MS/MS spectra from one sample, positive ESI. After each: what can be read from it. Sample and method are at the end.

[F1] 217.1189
* 116.0712=10000 = C5H10NO2+
* 217.1190=6631 = C9H17N2O4+ precursor
* 199.1048=1790
* 132.1019=1293 = C6H14NO2+ loss of C3H3NO2
* 194.9969=869
* 155.0797=703
* 171.1112=579
* 86.0961=538 = C5H12N+
* 133.0282=527
* 200.1264=486
-> C9H17N2O4+; most likely C9H16N2O4 as [M+H]+. No structure assigned. (p = 0.92). Retention 0.6 min.

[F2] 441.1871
* 405.1667=10000 = C20H25N2O7+ loss of 2 H2O
* 357.1461=3682
* 280.1174=2150 = C14H18NO5+
* 423.1772=1803 = C20H27N2O8+ loss of H2O
* 279.1356=1740
* 136.0753=1724 = C8H10NO+
* 406.1695=1443
* 441.1861=1343 = C20H29N2O9+ precursor
* 116.0700=917 = C5H10NO2+
* 358.1480=778
-> C20H29N2O9+; most likely C20H28N2O9 as [M+H]+. No structure assigned. (p = 0.93). Retention 2.5 min.
Ranked candidates for C20H28N2O9 [M+H]+: O=C(CNC(Cc1ccc(O)cc1)C(=O)N1CCCC1C(=O)O)C(O)C(O)C(O)CO (in silico): 7%; O=C(O)C1CCCN1C(=O)C(Cc1ccc(O)cc1)NCC1(O)OC(CO)C(O)C1O (in silico): 6%; not listed: 87%

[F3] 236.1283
* 190.1231=10000 = C12H16NO+ loss of CH2O2
* 119.0727=4412 = C8H9N+•
* 236.1294=3547 = C13H18NO3+ precursor
* 191.1252=1168
* 120.0800=1138 = C8H10N+
* 118.0646=1124 = C8H8N+
* 172.1128=800 = C12H14N+ loss of CH2O2 + H2O
* 91.0543=502 = C7H7+
* 103.0547=350
* 178.0880=333
-> C13H18NO3+; most likely C13H17NO3 as [M+H]+. No structure assigned. (p = 0.97). Retention 2.6 min.
Ranked candidates for C13H17NO3 [M+H]+: CC(=O)C(C)NC(Cc1ccccc1)C(=O)O (in silico): 19%; not listed: 81%

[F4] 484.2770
* 213.1242=10000 = C10H17N2O3+
* 314.1726=1616 = C16H26O6+•
* 171.1133=1215 = C8H15N2O2+
* 214.1272=1144
* 143.1183=768 = C7H15N2O+
* 116.0702=580 = C5H10NO2+
* 272.1624=575
* 199.1073=560 = C9H15N2O3+
* 466.2676=321
* 296.1588=246
-> C22H38N5O7+; most likely C22H37N5O7 as [M+H]+. No structure assigned. (p = 0.97). Retention 2.6 min.

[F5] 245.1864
* 86.0959=10000 = C5H12N+
* 245.1877=1149 = C12H25N2O3+ precursor
* 132.0288=1062
* 132.1015=866 = C6H14NO2+
* 86.0234=559 = C3H4NO2+
* 199.1805=482 = C11H23N2O+ loss of CH2O2
* 87.0977=416
* 200.1286=211
* 85.0282=163
* 133.1044=131
-> The ion is C12H25N2O3+. Likely class: Carboxylic acids and derivatives. (p = 1.00). Retention 2.7 min.

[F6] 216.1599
* 198.1494=10000 = C11H20NO2+ loss of H2O
* 216.1602=8687 = C11H22NO3+ precursor
* 86.0598=2969 = C4H8NO+
* 87.0436=2244 = C4H7O2+
* 130.1224=1353 = C7H16NO+ loss of C4H6O2
* 199.1548=1131
* 98.0586=1055
* 95.0832=873
* 124.0762=457
* 183.1013=352
-> C11H22NO3+; most likely C11H21NO3 as [M+H]+. No structure assigned. (p = 0.90). Retention 2.7 min.

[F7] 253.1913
* 253.1923=10000 = C14H25N2O2+ precursor
* 167.1547=2410 = C10H19N2+ loss of C4H6O2
* 87.0437=399 = C4H7O2+
* 168.1579=312
* 110.0842=154
* 124.1003=139
* 165.1037=108
* 151.1236=100 = C9H15N2+
* 137.1051=95
* 109.0756=87
-> Ion formula probably C14H25N2O2+. (p = 0.78). Retention 2.9 min.

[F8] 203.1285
* 203.1282=10000 = C10H19O4+ precursor
* 125.0969=7959 = C8H13O+ loss of C2H6O3
* 185.1179=4214 = C10H17O3+ loss of H2O
* 97.1005=3735 = C7H13+
* 83.0853=3242 = C6H11+
* 157.1224=2644 = C9H17O2+ loss of CH2O2
* 153.0913=2433 = C9H13O2+ loss of CH6O2
* 139.0752=2355 = C8H11O2+ loss of C2H8O2
* 111.0812=1884 = C7H11O+ loss of C3H8O3
* 157.0868=1531 = C8H13O3+ loss of C2H6O
-> C10H19O4+; most likely C10H18O4 as [M+H]+. No structure assigned. (p = 0.95). Retention 3.4 min.
Ranked candidates for C10H18O4 [M+H]+: COC(=O)CCCCCCCC(=O)O: 48%; Sebacic acid, O=C(O)CCCCCCCCC(=O)O: 19%; not listed: 33%

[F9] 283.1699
* 107.0486=10000 = C7H7O+
* 108.0527=1130
* 189.1272=1035 = C13H17O+ loss of C6H6O
* 283.1686=627 = C19H23O2+ precursor
* 133.0629=620
* 147.0809=571 = C10H11O+
* 121.0646=297
* 232.1187=167
* 79.0507=123
* 125.0954=119
-> The ion is C19H23O2+. (p = 1.00). Retention 3.6 min.
Ranked candidates for C19H24O3 [M+H-H2O]+: Centrolobol, Oc1ccc(CCCCC(O)CCc2ccc(O)cc2)cc1: 10%; not listed: 90%

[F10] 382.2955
* 382.2961=10000 = C22H40NO4+ precursor
* 85.0279=4277 = C4H5O2+
* 95.0843=1254
* 107.0856=947 = C8H11+
* 109.0977=660
* 144.1034=587
* 153.1270=500 = C10H17O+
* 323.2281=487
* 135.1154=453
* 267.1547=447
-> The ion is C22H40NO4+. (p = 0.94). Retention 4.1 min.

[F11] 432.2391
* 119.0858=10000 = C9H11+
* 135.0813=2698 = C9H11O+
* 107.0862=1306 = C8H11+
* 120.0879=1175
* 93.0697=1066 = C7H9+
* 91.0534=1023 = C7H7+
* 147.0667=794
* 111.0430=718
* 281.1439=642
* 430.2743=609
-> The ion is C24H34NO6+. (p = 0.97). Retention 4.4 min.

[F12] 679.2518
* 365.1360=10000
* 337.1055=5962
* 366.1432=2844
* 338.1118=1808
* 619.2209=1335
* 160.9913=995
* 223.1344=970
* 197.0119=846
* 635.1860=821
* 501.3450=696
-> No confident match or formula. Retention 4.8 min.

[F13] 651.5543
* 337.2730=10000 = C21H37O3+
* 338.2773=2081
* 337.1063=1392
* 338.1105=287
* 339.2767=212
* 337.2086=107
* 648.4469=103
-> The ion is C38H76NaO6+. (p = 0.95). Retention 6.9 min.

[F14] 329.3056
* 247.2423=10000 = C18H31+ loss of C2H10O3
* 265.2520=7759 = C18H33O+ loss of C2H8O2
* 311.2953=5283 = C20H39O2+ loss of H2O
* 97.1014=4656 = C7H13+
* 121.1013=3699 = C9H13+
* 83.0847=3379 = C6H11+
* 95.0852=3020 = C7H11+
* 135.1156=2949
* 81.0696=2883 = C6H9+
* 149.1335=2659
-> Level 3: related to FA 18:1 ethyl ester, with +H2O (+18.0106 Da). (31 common, 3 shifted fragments) Ion formula C20H41O3+. Probably water added: a hydrated form, or a less dehydrated ion of the same compound; the site is not known. The link is tentative. Retention 7.2 min.

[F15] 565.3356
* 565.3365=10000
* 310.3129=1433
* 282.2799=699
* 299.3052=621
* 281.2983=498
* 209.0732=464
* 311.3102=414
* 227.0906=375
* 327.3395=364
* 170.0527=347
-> No confident match or formula. Retention 9.3 min.

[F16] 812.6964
* 264.2675=10000 = C18H34N+
* 355.0714=3137
* 265.2733=2615
* 632.6403=2573
* 794.6914=2563
* 299.0643=1901
* 282.2808=1779
* 633.6454=1459
* 795.6928=1267
* 225.0441=1220
-> Level 3: HexCer 18:1;O2/24:0 | C48H93NO8 | [M+H]+. Retention 9.5 min.

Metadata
Organism or sample type: Homo sapiens
Acquired on: maXis
Study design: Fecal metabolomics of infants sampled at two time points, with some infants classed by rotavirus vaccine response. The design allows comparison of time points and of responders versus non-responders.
Material: stool
Clinical group: rotavirus vaccine non-responder
Extract: ethanol extraction
Recent antibiotic use: <6 months
Study: CMI - UVA Fecal Metabolomics 10.11.2018
